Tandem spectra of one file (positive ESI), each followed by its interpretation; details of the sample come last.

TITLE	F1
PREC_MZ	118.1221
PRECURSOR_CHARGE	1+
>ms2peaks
m/z=44.050 ab=1.000 ion=C2H6N+
m/z=45.034 ab=0.448 ion=C2H5O+
m/z=46.065 ab=0.128 ion=C2H8N+
m/z=58.065 ab=0.414 ion=C3H8N+
m/z=59.073 ab=0.432
m/z=70.064 ab=0.061 ion=C4H8N+
m/z=72.081 ab=0.844 ion=C4H10N+
m/z=74.097 ab=0.283 ion=C4H12N+
m/z=85.087 ab=0.022
m/z=90.090 ab=0.024
m/z=100.112 ab=0.517 ion=C6H14N+
m/z=116.104 ab=0.050
m/z=118.122 ab=0.485 ion=C6H16NO+ precursor
//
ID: Neutral formula C6H15NO ([M+H]+); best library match N,N-Diethylethanolamine, SMILES CCN(CC)CCO. No standard was run, so an isomer is possible. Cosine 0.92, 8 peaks.

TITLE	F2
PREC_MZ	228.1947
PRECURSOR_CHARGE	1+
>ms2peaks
m/z=41.039 ab=0.147 ion=C3H5+
m/z=55.055 ab=0.526 ion=C4H7+
m/z=67.054 ab=0.340 ion=C5H7+
m/z=69.070 ab=0.332 ion=C5H9+
m/z=81.070 ab=0.344 ion=C6H9+
m/z=83.086 ab=0.321 ion=C6H11+
m/z=95.085 ab=1.000 ion=C7H11+
m/z=99.077 ab=0.083
m/z=107.080 ab=0.135
m/z=109.063 ab=0.174 ion=C7H9O+
m/z=109.103 ab=0.345 ion=C8H13+
m/z=111.078 ab=0.162
m/z=175.148 ab=0.284 ion=C13H19+
m/z=186.988 ab=0.093
//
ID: Composition C13H26NO2+; not identified further.

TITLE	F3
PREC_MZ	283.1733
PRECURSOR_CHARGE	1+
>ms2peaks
m/z=45.034 ab=1.000 ion=C2H5O+
m/z=55.016 ab=0.027
m/z=57.033 ab=0.048 ion=C3H5O+
m/z=57.071 ab=0.047 ion=C4H9+
m/z=68.057 ab=0.057
m/z=73.039 ab=0.103
m/z=89.059 ab=0.591 ion=C4H9O2+ (piece *CCOCCO)
m/z=95.087 ab=0.061 ion=C7H11+
m/z=133.086 ab=0.039
m/z=163.144 ab=0.021
m/z=175.109 ab=0.026
m/z=177.088 ab=0.041
m/z=178.091 ab=0.070
m/z=247.159 ab=0.032
//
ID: Hexaethylene glycol, OCCOCCOCCOCCOCCOCCO; C12H26O7, [M+H]+. No standard was run. Class: Organooxygen compounds.
Ranked candidates for C12H26O7 [M+H]+: Hexaethylene glycol, OCCOCCOCCOCCOCCOCCO (0.93); something else (0.07)

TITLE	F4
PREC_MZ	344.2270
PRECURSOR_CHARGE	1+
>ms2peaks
m/z=45.034 ab=0.850 ion=C2H5O+
m/z=45.045 ab=0.502
m/z=57.070 ab=0.075 ion=C4H9+
m/z=88.074 ab=0.090
m/z=89.060 ab=1.000 ion=C4H9O2+ (piece *CCOCCO)
m/z=100.111 ab=0.143
m/z=133.085 ab=0.260 ion=C6H13O3+ (piece *CCOCCOCCO)
m/z=134.089 ab=0.080
m/z=177.113 ab=0.165 ion=C8H17O4+ (piece *CCOCCOCCOCCO)
m/z=210.182 ab=0.065
m/z=238.179 ab=0.200
m/z=243.099 ab=0.070
m/z=245.226 ab=0.145
m/z=327.197 ab=0.205
//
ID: heptaethylene glycol, OCCOCCOCCOCCOCCOCCOCCO; C14H30O8, [M+NH4]+. No standard was run.
Ranked candidates for C14H30O8 [M+NH4]+: heptaethylene glycol, OCCOCCOCCOCCOCCOCCOCCO (0.94); something else (0.06)

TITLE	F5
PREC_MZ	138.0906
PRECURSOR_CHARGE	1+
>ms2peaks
m/z=41.039 ab=0.140 ion=C3H5+
m/z=43.019 ab=0.054 ion=C2H3O+
m/z=67.054 ab=0.034 ion=C5H7+
m/z=79.052 ab=0.042
m/z=93.070 ab=0.111 ion=C7H9+
m/z=94.068 ab=0.053
m/z=95.072 ab=0.055
m/z=96.081 ab=0.097 ion=C6H10N+
m/z=106.065 ab=0.063 ion=C7H8N+
m/z=108.079 ab=0.031
m/z=110.096 ab=0.113 ion=C7H12N+
m/z=120.079 ab=0.045 ion=C8H10N+
m/z=121.089 ab=0.525
m/z=138.092 ab=1.000 ion=C8H12NO+ precursor
//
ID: C8H12NO+; most likely C8H11NO as [M+H]+. No structure assigned.
Ranked candidates: 2,4,6-Trimethylpyridine 1-oxide, Cc1cc(C)[n+]([O-])c(C)c1 as [M+H]+ (0.25); 1-hydroxy-2,4,5-trimethylpyridin-1-ium, Cc1cc(C)[n+](O)cc1C as [M]+ (0.13); 1-hydroxy-2,3,6-trimethylpyridin-1-ium, Cc1ccc(C)[n+](O)c1C as [M]+ (0.09); 1-hydroxy-2,3,4-trimethylpyridin-1-ium, Cc1cc[n+](O)c(C)c1C as [M]+ (0.07); 2,3,5-trimethyl-1-oxidopyridin-1-ium, Cc1cc(C)c(C)[n+]([O-])c1 as [M+H]+ (0.04); something else (0.42)

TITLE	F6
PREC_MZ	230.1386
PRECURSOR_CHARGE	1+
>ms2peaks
m/z=42.034 ab=0.016 ion=C2H4N+
m/z=44.049 ab=0.049 ion=C2H6N+
m/z=59.059 ab=0.039 ion=C2H7N2+
m/z=66.033 ab=0.041 ion=C4H4N+
m/z=82.062 ab=0.038
m/z=83.085 ab=0.010 ion=C6H11+
m/z=85.101 ab=0.016 ion=C6H13+
m/z=107.060 ab=0.099 ion=C6H7N2+
m/z=124.086 ab=0.249 ion=C6H10N3+
m/z=148.086 ab=0.128 ion=C8H10N3+
m/z=149.081 ab=0.088 ion=C7H9N4+
m/z=172.084 ab=0.060
m/z=189.113 ab=0.099 ion=C10H13N4+
m/z=230.139 ab=1.000 ion=C12H16N5+ precursor
//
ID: Composition C12H16N5+; not identified further.

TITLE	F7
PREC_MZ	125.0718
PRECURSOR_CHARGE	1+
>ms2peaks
m/z=42.034 ab=1.000 ion=C2H4N+
m/z=43.018 ab=0.116 ion=C2H3O+
m/z=43.036 ab=0.045
m/z=69.035 ab=0.093 ion=C4H5O+
m/z=83.060 ab=0.093 ion=C4H7N2+
m/z=84.044 ab=0.418 ion=C4H6NO+
m/z=84.063 ab=0.152
m/z=107.060 ab=0.044 ion=C6H7N2+
m/z=108.064 ab=0.026
m/z=125.072 ab=0.212 ion=C6H9N2O+ precursor
//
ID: Composition C6H9N2O+; not identified further.

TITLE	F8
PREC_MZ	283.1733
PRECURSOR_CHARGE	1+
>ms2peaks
m/z=45.034 ab=1.000 ion=C2H5O+
m/z=73.061 ab=0.030
m/z=87.043 ab=0.021
m/z=89.060 ab=0.793 ion=C4H9O2+ (piece *CCOCCO)
m/z=121.098 ab=0.038
m/z=133.087 ab=0.056 ion=C6H13O3+ (piece *CCOCCOCCO)
m/z=137.093 ab=0.069
m/z=172.969 ab=0.053
m/z=177.089 ab=0.126
m/z=198.032 ab=0.065
//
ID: Hexaethylene glycol, OCCOCCOCCOCCOCCOCCO; C12H26O7, [M+H]+. No standard was run. Class: Organooxygen compounds.
Ranked candidates for C12H26O7 [M+H]+: Hexaethylene glycol, OCCOCCOCCOCCOCCOCCO (0.95); something else (0.05)

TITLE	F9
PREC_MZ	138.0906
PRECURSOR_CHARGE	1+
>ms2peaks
m/z=41.039 ab=0.050 ion=C3H5+
m/z=55.055 ab=0.026
m/z=80.049 ab=0.027
m/z=80.060 ab=0.030
m/z=83.084 ab=0.026
m/z=93.070 ab=0.083 ion=C7H9+
m/z=94.064 ab=0.021
m/z=95.073 ab=0.139
m/z=96.044 ab=0.028
m/z=96.080 ab=0.093 ion=C6H10N+
m/z=110.093 ab=0.049
m/z=120.080 ab=0.092 ion=C8H10N+
m/z=121.088 ab=0.747
m/z=138.090 ab=1.000 ion=C8H12NO+ precursor
//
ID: C8H12NO+; most likely C8H11NO as [M+H]+. No structure assigned.
Ranked candidates: 2,4,6-Trimethylpyridine 1-oxide, Cc1cc(C)[n+]([O-])c(C)c1 as [M+H]+ (0.25); 1-hydroxy-2,4,5-trimethylpyridin-1-ium, Cc1cc(C)[n+](O)cc1C as [M]+ (0.13); 1-hydroxy-2,3,6-trimethylpyridin-1-ium, Cc1ccc(C)[n+](O)c1C as [M]+ (0.09); 1-hydroxy-2,3,4-trimethylpyridin-1-ium, Cc1cc[n+](O)c(C)c1C as [M]+ (0.07); 2,3,5-trimethyl-1-oxidopyridin-1-ium, Cc1cc(C)c(C)[n+]([O-])c1 as [M+H]+ (0.04); something else (0.42)

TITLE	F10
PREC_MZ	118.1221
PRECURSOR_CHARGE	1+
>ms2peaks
m/z=42.033 ab=0.022
m/z=44.050 ab=1.000 ion=C2H6N+
m/z=45.034 ab=0.624 ion=C2H5O+
m/z=46.066 ab=0.186 ion=C2H8N+
m/z=58.065 ab=0.537 ion=C3H8N+
m/z=59.073 ab=0.385
m/z=72.081 ab=0.787 ion=C4H10N+
m/z=74.096 ab=0.215 ion=C4H12N+
m/z=88.077 ab=0.060
m/z=100.113 ab=0.469 ion=C6H14N+
m/z=118.123 ab=0.413 ion=C6H16NO+ precursor
//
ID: C6H15NO, seen as [M+H]+. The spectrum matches N,N-Diethylethanolamine, CCN(CC)CCO (MSI level 2). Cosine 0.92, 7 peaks.

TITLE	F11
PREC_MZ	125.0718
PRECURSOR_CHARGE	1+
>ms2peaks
m/z=42.034 ab=0.564 ion=C2H4N+
m/z=43.019 ab=0.167 ion=C2H3O+
m/z=43.038 ab=0.043
m/z=44.012 ab=0.097 ion=CH2NO+
m/z=56.049 ab=0.096 ion=C3H6N+
m/z=66.034 ab=0.060 ion=C4H4N+
m/z=79.056 ab=0.097
m/z=83.060 ab=0.174 ion=C4H7N2+
m/z=84.044 ab=1.000 ion=C4H6NO+
m/z=107.061 ab=0.045 ion=C6H7N2+
m/z=107.072 ab=0.058
m/z=109.074 ab=0.064
m/z=125.069 ab=0.160 ion=C6H9N2O+ precursor
//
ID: Composition C6H9N2O+; not identified further.

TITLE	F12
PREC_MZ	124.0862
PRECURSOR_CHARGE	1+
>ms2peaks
m/z=42.034 ab=1.000 ion=C2H4N+
m/z=53.038 ab=0.048 ion=C4H5+
m/z=56.050 ab=0.046 ion=C3H6N+
m/z=66.033 ab=0.028
m/z=83.061 ab=0.492 ion=C4H7N2+
m/z=106.063 ab=0.037
m/z=107.061 ab=0.098 ion=C6H7N2+
m/z=109.086 ab=0.033
m/z=124.086 ab=0.931 ion=C6H10N3+ precursor
//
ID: Composition C6H10N3+; not identified further. Possibly formed in the source.

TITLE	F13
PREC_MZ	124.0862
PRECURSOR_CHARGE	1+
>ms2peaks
m/z=42.034 ab=0.707 ion=C2H4N+
m/z=66.034 ab=0.044 ion=C4H4N+
m/z=68.057 ab=0.038
m/z=79.053 ab=0.027
m/z=83.061 ab=0.560 ion=C4H7N2+
m/z=84.044 ab=0.048
m/z=106.065 ab=0.046
m/z=107.061 ab=0.228 ion=C6H7N2+
m/z=124.086 ab=1.000 ion=C6H10N3+ precursor
//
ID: Composition C6H10N3+; not identified further.

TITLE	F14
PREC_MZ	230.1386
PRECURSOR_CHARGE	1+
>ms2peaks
m/z=42.034 ab=0.103 ion=C2H4N+
m/z=43.054 ab=0.065 ion=C3H7+
m/z=57.070 ab=0.040 ion=C4H9+
m/z=58.066 ab=0.021
m/z=82.064 ab=0.172 ion=C5H8N+
m/z=107.059 ab=0.105 ion=C6H7N2+
m/z=110.103 ab=0.060
m/z=124.087 ab=0.582 ion=C6H10N3+
m/z=148.086 ab=0.089 ion=C8H10N3+
m/z=149.082 ab=0.036 ion=C7H9N4+
m/z=189.113 ab=0.095 ion=C10H13N4+
m/z=230.139 ab=1.000 ion=C12H16N5+ precursor
//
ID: Composition C12H16N5+; not identified further.

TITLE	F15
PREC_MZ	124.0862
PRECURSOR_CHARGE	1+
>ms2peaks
m/z=42.035 ab=0.612 ion=C2H4N+
m/z=43.017 ab=0.014
m/z=43.029 ab=0.021
m/z=54.034 ab=0.023
m/z=59.059 ab=0.016
m/z=66.035 ab=0.018
m/z=77.038 ab=0.018
m/z=79.056 ab=0.023
m/z=83.060 ab=0.450 ion=C4H7N2+
m/z=95.059 ab=0.021
m/z=107.061 ab=0.151 ion=C6H7N2+
m/z=108.043 ab=0.018
m/z=124.087 ab=1.000 ion=C6H10N3+ precursor
//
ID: Composition C6H10N3+; not identified further. Possibly formed in the source.

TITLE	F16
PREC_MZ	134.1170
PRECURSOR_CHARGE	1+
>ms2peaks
m/z=44.050 ab=0.034
m/z=45.032 ab=0.048 ion=C2H5O+
m/z=53.039 ab=0.040
m/z=64.927 ab=0.329
m/z=68.049 ab=0.079 ion=C4H6N+
m/z=77.039 ab=0.099
m/z=79.053 ab=0.073
m/z=80.049 ab=0.066
m/z=86.096 ab=1.000 ion=C5H12N+
m/z=102.090 ab=0.088 ion=C5H12NO+
m/z=105.070 ab=0.063
m/z=106.064 ab=0.116
m/z=107.087 ab=0.102
m/z=134.118 ab=0.115 ion=C6H16NO2+ precursor
//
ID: C6H16NO2+; most likely C6H15NO2 as [M+H]+. No structure assigned.

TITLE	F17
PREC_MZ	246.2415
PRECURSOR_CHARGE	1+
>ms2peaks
m/z=42.033 ab=0.114
m/z=43.054 ab=0.571 ion=C3H7+
m/z=44.050 ab=0.167
m/z=70.064 ab=0.221
m/z=88.076 ab=0.542
m/z=93.065 ab=0.042
m/z=102.091 ab=0.162
m/z=106.084 ab=0.167
m/z=115.057 ab=0.130
m/z=124.087 ab=0.542
m/z=149.067 ab=0.077
m/z=228.192 ab=0.126
m/z=228.236 ab=0.114
m/z=246.241 ab=1.000 ion=C14H32NO2+ precursor
//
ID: Composition C14H32NO2+; not identified further.

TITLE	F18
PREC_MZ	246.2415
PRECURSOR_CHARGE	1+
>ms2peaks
m/z=43.054 ab=0.143 ion=C3H7+
m/z=57.069 ab=0.122 ion=C4H9+
m/z=70.064 ab=0.136
m/z=81.069 ab=0.064 ion=C6H9+
m/z=85.101 ab=0.109 ion=C6H13+
m/z=88.076 ab=0.215
m/z=102.092 ab=0.176
m/z=106.086 ab=0.163
m/z=121.088 ab=0.096
m/z=124.087 ab=0.113
m/z=152.143 ab=0.082
m/z=228.232 ab=0.451 ion=C14H30NO+
m/z=229.138 ab=0.056
m/z=246.242 ab=1.000 ion=C14H32NO2+ precursor
//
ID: Composition C14H32NO2+; not identified further.

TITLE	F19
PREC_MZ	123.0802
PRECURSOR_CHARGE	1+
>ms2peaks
m/z=41.039 ab=0.362 ion=C3H5+
m/z=43.019 ab=0.246 ion=C2H3O+
m/z=43.055 ab=0.313 ion=C3H7+
m/z=55.054 ab=0.233 ion=C4H7+
m/z=66.034 ab=0.191
m/z=77.036 ab=0.148
m/z=79.054 ab=0.439 ion=C6H7+
m/z=81.071 ab=0.375 ion=C6H9+
m/z=93.069 ab=0.166 ion=C7H9+
m/z=96.043 ab=0.161
m/z=105.069 ab=0.148 ion=C8H9+
m/z=106.063 ab=0.230
m/z=108.058 ab=0.063
m/z=123.080 ab=1.000 ion=C8H11O+ precursor
//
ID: C8H11O+; most likely C8H10O as [M+H]+. No structure assigned.

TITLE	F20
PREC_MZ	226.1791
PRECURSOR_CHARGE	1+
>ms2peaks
m/z=55.054 ab=0.209 ion=C4H7+
m/z=57.070 ab=0.154 ion=C4H9+
m/z=67.054 ab=0.344 ion=C5H7+
m/z=69.068 ab=0.177 ion=C5H9+
m/z=79.052 ab=0.202
m/z=81.069 ab=0.378 ion=C6H9+
m/z=83.086 ab=0.813 ion=C6H11+
m/z=93.067 ab=0.405
m/z=95.047 ab=0.164
m/z=97.101 ab=1.000 ion=C7H13+
m/z=100.074 ab=0.215 ion=C5H10NO+
m/z=105.069 ab=0.320 ion=C8H9+
m/z=121.103 ab=0.314 ion=C9H13+
m/z=155.981 ab=0.183
//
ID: Composition C13H24NO2+; not identified further.

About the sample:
Organism or sample type: Homo sapiens
MS platform: 6545 Q-TOF LC/MS
Title: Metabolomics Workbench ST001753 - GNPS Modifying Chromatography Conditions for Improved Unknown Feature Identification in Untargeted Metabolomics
